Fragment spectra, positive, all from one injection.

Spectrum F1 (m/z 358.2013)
91.0548: 100 (C7H7+) / 149.0234: 81 (C8H5O3+) / 115.0393: 56 (C5H7O3+) / 250.1882: 49 / 249.1847: 14 (C16H25O2+) / 133.0497: 14 (C5H9O4+) / 205.0858: 12 (C12H13O3+) / 178.0943: 10 /
87.0446: 9 (C4H7O2+) / 177.0909: 9 (C11H13O2+) / 71.0862: 8 (C5H11+) / 162.0993: 7 / 251.1907: 6 / 161.0962: 6 (C11H13O+) / 177.1228: 4 / 57.0707: 4 (C4H9+) /
92.0580: 4 / 213.1849: 3
Interpretation: Ion formula C21H28NO4+; adduct and structure open. Estimated probability 0.92. tR 22.7 min.

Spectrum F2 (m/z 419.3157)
149.0232: 100 (C8H5O3+) / 71.0862: 95 (C5H11+) / 85.1017: 69 (C6H13+) / 57.0707: 25 (C4H9+) / 167.0339: 8 (C8H7O4+) / 150.0264: 4 / 127.1483: 3
Interpretation: Ion formula C26H43O4+; adduct and structure open. Likely class: Benzene and substituted derivatives. Estimated probability 1.00. tR 23.0 min.

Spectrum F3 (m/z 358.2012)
91.0547: 100 (C7H7+) / 149.0233: 85 (C8H5O3+) / 115.0392: 63 (C5H7O3+) / 250.1881: 56 / 133.0496: 19 (C5H9O4+) / 249.1847: 16 (C16H25O2+) / 205.0859: 12 (C12H13O3+) / 71.0862: 10 (C5H11+) /
87.0447: 9 (C4H7O2+) / 178.0944: 8 / 177.0910: 7 (C11H13O2+) / 162.0992: 7 / 251.1914: 6 / 161.0961: 6 (C11H13O+) / 57.0707: 6 (C4H9+) / 116.0427: 5 /
103.0757: 5 (C5H11O2+) / 213.1849: 5
Interpretation: Ion formula C21H28NO4+; adduct and structure open. Estimated probability 0.92. tR 23.4 min.

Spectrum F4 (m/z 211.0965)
193.0859: 100 (C11H13O3+ (H2O lost)) / 211.0964: 69 (C11H15O4+ (precursor)) / 165.0910: 33 (C10H13O2+ (CH2O2 lost)) / 175.0754: 25 (C11H11O2+ (2 H2O lost)) / 149.0597: 25 (C9H9O2+ (C2H6O2 lost)) / 193.0496: 22 / 151.0754: 15 (C9H11O2+ (C2H4O2 lost)) / 105.0338: 9 (C7H5O+) /
175.1481: 9 / 163.0753: 7 (C10H11O2+ (CH4O2 lost)) / 95.0860: 6 (C7H11+) / 109.1015: 5 (C8H13+) / 193.1587: 5 / 194.0891: 4 / 123.0806: 4 (C8H11O+ (C3H4O3 lost)) / 81.0705: 4 /
131.0856: 3 / 169.9899: 3
Interpretation: Ion C11H15O4+, likely [M+H]+ of C11H14O4; structure open. Estimated probability 0.94. tR 23.6 min.

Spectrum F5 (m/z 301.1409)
301.1410: 100 (C16H22NaO4+ (precursor)) / 245.0784: 5 (C12H14NaO4+ (C4H8 lost)) / 133.0859: 3 / 89.0603: 3 / 95.0860: 3 (C7H11+) / 109.1016: 2 (C8H13+) / 137.0598: 2 (C8H9O2+) / 173.1325: 2 (C13H17+) /
90.0191: 2 / 133.1013: 1 (C10H13+) / 83.0861: 1 (C6H11+) / 283.2638: 1 / 137.1325: 1 (C10H17+) / 69.0705: 1 (C5H9+) / 284.1340: 1 / 57.0707: 1 (C4H9+) /
283.1707: 1 / 121.1014: 1 (C9H13+)
Interpretation: Ion formula C16H22NaO4+; adduct and structure open. Estimated probability 0.91. tR 24.7 min.

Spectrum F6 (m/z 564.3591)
133.0860: 100 (C6H13O3+ (*CCOCCOCCO)) / 89.0602: 100 (C4H9O2+ (*CCOCCO)) / 177.1121: 27 (C8H17O4+ (*CCOCCOCCOCCO)) / 87.0446: 12 (C4H7O2+) / 131.0702: 6 (C6H11O3+) / 547.3322: 2 (C24H51O13+ (NH3 lost)) / 221.1383: 2 (C10H21O5+ (*CCOCCOCCOCCOCCO))
Interpretation: C24H50O13, seen as [M+NH4]+. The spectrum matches dodecaethylene glycol, O(CCOCCOCCOCCO)CCOCCOCCOCCOCCOCCOCCOCCO (MSI level 2). Class: Organic oxygen compounds / Organooxygen compounds. tR 24.9 min.

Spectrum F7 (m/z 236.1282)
194.1175: 100 (C11H16NO2+ (C2H2O lost)) / 130.0863: 25 (C6H12NO2+) / 107.0494: 23 (C7H7O+) / 88.0762: 21 (C4H10NO+) / 236.1279: 13 (C13H18NO3+ (precursor)) / 176.1070: 7 (C11H14NO+ (C2H4O2 lost)) / 195.1209: 4 / 177.0910: 4 (C11H13O2+ (C2H5NO lost)) /
142.0863: 3 / 101.0601: 3 / 89.0602: 3 / 159.0804: 2 / 159.0652: 2 / 100.0761: 2
Interpretation: Ion C13H18NO3+, likely [M+H]+ of C13H17NO3; structure open. Estimated probability 0.86. tR 25.7 min.

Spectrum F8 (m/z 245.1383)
245.1383: 100 (C12H21O5+ (precursor)) / 129.0547: 45 (C6H9O3+) / 111.0443: 42 (C6H7O2+) / 187.0964: 35 (C9H15O4+ (C3H6O lost)) / 169.0858: 23 (C9H13O3+ (C3H8O2 lost)) / 147.0651: 19 (C6H11O4+ (C6H10O lost)) / 101.0601: 19 (C5H9O2+) / 70.0658: 11 /
120.0810: 11 / 95.0860: 6 (C7H11+) / 227.1275: 6 (C12H19O4+ (H2O lost)) / 83.0497: 6 (C5H7O+) / 198.9890: 4 / 125.0962: 4 (C8H13O+) / 85.0291: 3 (C4H5O2+) / 217.1334: 3 /
123.0804: 3 (C8H11O+) / 121.1015: 3 (C9H13+)
Interpretation: Ion C12H21O5+; neutral C12H20O5, RDBE 3; structure open. tR 25.8 min.

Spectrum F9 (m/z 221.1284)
179.1178: 100 (C10H15N2O+ (C2H2O lost)) / 161.1072: 45 (C10H13N2+ (C2H4O2 lost)) / 137.1073: 14 (C8H13N2+ (C4H4O2 lost)) / 152.0566: 7 / 180.1212: 3 / 205.1586: 3 / 164.0565: 3
Interpretation: Ion C12H17N2O2+, likely [M+H]+ of C12H16N2O2; structure open. Likely class: Benzene and substituted derivatives. Estimated probability 0.98. tR 26.4 min.
Candidates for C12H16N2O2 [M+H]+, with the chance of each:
- N-(2-acetamido-4,5-dimethylphenyl)acetamide, CC(=O)Nc1cc(C)c(C)cc1NC(C)=O, p=0.30
- other, p=0.70

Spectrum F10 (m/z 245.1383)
245.1382: 100 (C12H21O5+ (precursor)) / 129.0546: 45 (C6H9O3+) / 187.0963: 41 (C9H15O4+ (C3H6O lost)) / 111.0443: 39 (C6H7O2+) / 169.0858: 22 (C9H13O3+ (C3H8O2 lost)) / 147.0650: 18 (C6H11O4+ (C6H10O lost)) / 101.0601: 17 (C5H9O2+) / 227.1276: 6 (C12H19O4+ (H2O lost)) /
83.0497: 5 (C5H7O+) / 95.0859: 4 (C7H11+) / 125.0962: 4 (C8H13O+) / 70.0658: 3 / 120.0809: 3 / 123.0805: 3 (C8H11O+) / 141.0909: 3 (C8H13O2+) / 97.1016: 3 (C7H13+) /
85.0289: 3 (C4H5O2+) / 189.1120: 2 (C9H17O4+ (C3H4O lost))
Interpretation: Ion formula C12H21O5+; adduct and structure open. Estimated probability 0.99. tR 26.6 min.

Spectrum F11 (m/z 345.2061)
327.1952: 100 (C21H27O3+ (H2O lost)) / 309.1845: 65 / 267.1740: 54 / 345.2057: 49 (C21H29O4+ (precursor)) / 225.1271: 42 (C16H17O+) / 291.1740: 38 / 281.1893: 30 / 301.1797: 29 (C19H25O3+ (C2H4O lost)) /
89.0602: 28 / 133.0859: 27 / 285.1842: 26 / 285.1488: 25 (C18H21O3+ (C3H8O lost)) / 253.1583: 25 / 183.1169: 25 (C14H15+) / 267.1374: 24 / 175.1117: 18 (C12H15O+) /
237.1269: 17 / 137.0597: 17 (C8H9O2+)
Interpretation: Ion formula C21H29O4+; adduct and structure open. Likely class: Steroids and steroid derivatives. Estimated probability 0.99. tR 26.9 min.
Candidates, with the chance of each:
- CC(=O)C1(O)CCC2C3=CC=C4CC(=O)CCC4(C)C3C(O)CC21C as [M+H]+, p=0.07
- Anecortave, CC12CCC(=O)C=C1CCC1C2=CCC2(C)C1CCC2(O)C(=O)CO as [M+H]+, p=0.07
- Hydrocortisone, CC12CCC(=O)C=C1CCC1C2C(O)CC2(C)C1CCC2(O)C(=O)CO as [M+H-H2O]+, p=0.06
- other, p=0.80

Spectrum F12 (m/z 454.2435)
355.1902: 100 (C22H27O4+ (CH9NO4 lost)) / 373.2009: 64 (C22H29O5+ (CH7NO3 lost)) / 401.1958: 47 (C23H29O6+ (2 H2O + NH3 lost)) / 295.1690: 39 (C20H23O2+) / 383.1854: 37 (C23H27O5+ (H9NO3 lost)) / 413.2668: 35 / 235.1480: 32 (C18H19+) / 323.1640: 29 (C21H23O3+) /
341.1743: 25 / 263.1431: 20 / 313.1790: 18 / 281.1541: 17 / 337.1796: 13 (C22H25O3+) / 267.1378: 13 / 351.1586: 12 / 356.1933: 10 /
435.3321: 9 / 348.2375: 9
Interpretation: Ion C23H36NO8+, likely [M+NH4]+ of C23H32O8; structure open. Estimated probability 0.98. tR 27.3 min.

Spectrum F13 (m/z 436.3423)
149.0233: 100 (C8H5O3+) / 167.0339: 28 (C8H7O4+) / 71.0862: 17 (C5H11+) / 392.2640: 13 / 157.0836: 8 / 57.0707: 8 (C4H9+) / 393.2674: 6 / 98.9846: 5 /
150.0266: 4
Interpretation: Ion C26H46NO4+, likely [M+NH4]+ of C26H42O4; structure open. Estimated probability 0.91. tR 27.5 min.
Candidates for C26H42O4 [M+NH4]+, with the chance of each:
- Dinonyl phthalate, CCCCCCCCCOC(=O)c1ccccc1C(=O)OCCCCCCCCC, p=0.11
- Octyl decyl phthalate, CCCCCCCCCCOC(=O)c1ccccc1C(=O)OCCCCCCCC, p=0.05
- 1-O-heptyl 2-O-undecyl benzene-1,2-dicarboxylate, CCCCCCCCCCCOC(=O)c1ccccc1C(=O)OCCCCCCC, p=0.04
- bis(2-ethylheptyl) benzene-1,2-dicarboxylate, CCCCCC(CC)COC(=O)c1ccccc1C(=O)OCC(CC)CCCCC, p=0.03
- other, p=0.77

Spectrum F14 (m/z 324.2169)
149.0233: 100 (C8H5O3+) / 177.0070: 19 / 57.0707: 13 (C4H9+) / 195.0179: 5 / 205.0860: 4 / 150.0268: 3 / 157.0495: 3 / 115.0756: 3 /
167.0339: 3 / 160.0393: 2 / 59.0499: 2 / 249.1010: 2 / 265.1591: 2
Interpretation: Ion C18H30NO4+, likely [M+NH4]+ of C18H26O4; structure open. Estimated probability 0.91. tR 27.8 min.

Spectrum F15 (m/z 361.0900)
343.0810: 100 (C18H15O7+ (H2O lost)) / 361.0915: 16 (C18H17O8+ (precursor)) / 297.0757: 16 (C17H13O5+ (CH2O2 + H2O lost)) / 343.2270: 9 / 285.0757: 9 (C16H13O5+ (C2H4O3 lost)) / 315.0862: 9 (C17H15O6+ (CH2O2 lost)) / 281.1020: 9 / 127.0755: 7 (C7H11O2+) /
343.1912: 7 / 325.2163: 7 / 137.0597: 6 (C8H9O2+) / 325.1799: 6 / 228.0653: 6 / 344.0848: 6 / 299.2008: 5 / 307.2056: 4 /
297.1852: 4 / 315.1959: 4
Interpretation: Ion C18H17O8+, likely [M+H]+ of C18H16O8; structure open. Estimated probability 0.95. tR 27.8 min.
Candidates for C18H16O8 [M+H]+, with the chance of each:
- versiconol, O=C1c2cc(O)cc(O)c2C(=O)c2c1cc(O)c(C(CO)CCO)c2O, p=0.13
- Cc1cc(O)c(C=O)c2c1COc1c(CO)c(O)c3c(c1O2)C(O)OC3, p=0.08
- other, p=0.79

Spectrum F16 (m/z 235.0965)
217.0858: 100 (C13H13O3+ (H2O lost)) / 101.0601: 28 (C5H9O2+) / 235.0964: 16 (C13H15O4+ (precursor)) / 189.0909: 11 (C12H13O2+ (CH2O2 lost)) / 217.1949: 5 / 218.0892: 4 / 179.1067: 4 / 192.9796: 2 /
161.0960: 2
Interpretation: Ion C13H15O4+, likely [M+H]+ of C13H14O4; structure open. Estimated probability 0.95. tR 27.9 min.

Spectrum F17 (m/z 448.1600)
394.1284: 100 (C22H20NO6+ (3 H2O lost)) / 149.0233: 71 (C8H5O3+) / 412.1387: 43 (C22H22NO7+ (2 H2O lost)) / 430.1494: 39 (C22H24NO8+ (H2O lost)) / 384.1440: 30 (C21H22NO6+ (CH2O2 + H2O lost)) / 361.0258: 25 / 85.1018: 22 (C6H13+) / 71.0863: 16 (C5H11+) /
167.0339: 14 (C8H7O4+) / 91.0578: 13 / 341.1023: 12 (C19H17O6+) / 323.0916: 12 (C19H15O5+) / 362.0245: 10 / 340.0812: 8 / 366.1325: 8 / 57.0707: 7 (C4H9+) /
360.0285: 7 / 167.0555: 7 (C5H11O6+)
Interpretation: Best ion formula, uncertain: C22H26NO9+. Estimated probability 0.85. tR 28.0 min.

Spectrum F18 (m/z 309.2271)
59.0499: 100 (C3H7O+) / 117.0912: 46 (C6H13O2+) / 185.1172: 16 / 175.1329: 6 (C9H19O3+) / 57.0343: 4 (C3H5O+) / 99.0808: 4 / 115.0756: 3 / 101.0600: 3 /
95.0859: 2 / 186.1204: 2
Interpretation: Ion C15H33O6+, likely [M+H]+ of C15H32O6; structure open. Likely class: Organooxygen compounds. Estimated probability 0.95. tR 28.0 min.
Candidates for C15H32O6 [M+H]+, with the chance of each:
- PPG (5), CC(O)COC(C)COC(C)COC(C)COC(C)CO, p=0.28
- CC(O)COCC(C)OC(C)COCC(C)OC(C)CO, p=0.08
- CC(O)COC(C)COCC(C)OCC(C)OCC(C)O, p=0.04
- OCCCOCCCOCCCOCCCOCCCO, p=0.03
- other, p=0.57

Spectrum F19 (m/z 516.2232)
394.1284: 100 (C19H22O9+•) / 430.1494: 57 (C22H24NO8+ (C5H10O lost)) / 412.1388: 51 (C22H22NO7+) / 384.1442: 30 (C21H22NO6+) / 173.1172: 20 (C9H17O3+) / 396.1442: 19 (C22H22NO6+) / 414.1548: 16 (C22H24NO7+) / 341.1017: 11 (C19H17O6+) /
395.1319: 11 / 323.0910: 9 / 89.0602: 9 (C4H9O2+) / 498.2114: 9 / 133.0861: 8 (C6H13O3+) / 155.1067: 8 (C9H15O2+) / 171.1015: 7 (C9H15O3+) / 352.0815: 6 /
516.2223: 6 (C27H34NO9+ (precursor)) / 340.0814: 5 (C18H14NO6+)
Interpretation: Best ion formula, uncertain: C27H34NO9+. Estimated probability 0.88. tR 28.2 min.

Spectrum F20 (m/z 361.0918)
343.0810: 100 (C18H15O7+ (H2O lost)) / 361.0916: 15 (C18H17O8+ (precursor)) / 297.0757: 14 (C17H13O5+ (CH2O2 + H2O lost)) / 285.0756: 8 (C16H13O5+ (C2H4O3 lost)) / 343.2266: 8 / 315.0862: 7 (C17H15O6+ (CH2O2 lost)) / 315.1954: 6 / 325.2162: 5 /
344.0844: 4 / 299.2005: 4 / 228.0655: 3 / 307.2056: 3 / 297.1850: 2 / 273.1849: 2 / 325.1803: 2 / 283.1690: 2 /
343.1918: 2
Interpretation: Ion C18H17O8+, likely [M+H]+ of C18H16O8; structure open. Estimated probability 0.97. tR 28.6 min.
Candidates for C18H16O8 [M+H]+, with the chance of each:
- versiconol, O=C1c2cc(O)cc(O)c2C(=O)c2c1cc(O)c(C(CO)CCO)c2O, p=0.13
- Cc1cc(O)c(C=O)c2c1COc1c(CO)c(O)c3c(c1O2)C(O)OC3, p=0.08
- other, p=0.79

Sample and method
Organism: Aspergillus nidulans
MS platform: Q Exactive
Preparation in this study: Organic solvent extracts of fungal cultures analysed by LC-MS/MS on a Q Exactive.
Genotype: wild type
Extract: organic solvent extract
Strain: FGSC A4
Study: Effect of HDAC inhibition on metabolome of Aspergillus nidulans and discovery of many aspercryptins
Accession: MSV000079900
